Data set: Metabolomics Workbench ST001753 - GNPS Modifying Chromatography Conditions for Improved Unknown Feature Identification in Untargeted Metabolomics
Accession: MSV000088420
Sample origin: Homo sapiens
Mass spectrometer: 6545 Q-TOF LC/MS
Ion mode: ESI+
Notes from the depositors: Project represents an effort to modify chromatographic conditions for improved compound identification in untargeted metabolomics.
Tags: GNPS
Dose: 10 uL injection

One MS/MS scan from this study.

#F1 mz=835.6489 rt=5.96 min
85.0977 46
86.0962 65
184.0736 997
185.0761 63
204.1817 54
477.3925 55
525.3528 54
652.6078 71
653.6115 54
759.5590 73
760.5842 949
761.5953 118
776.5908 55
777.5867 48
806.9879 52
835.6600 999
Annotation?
Unknown.
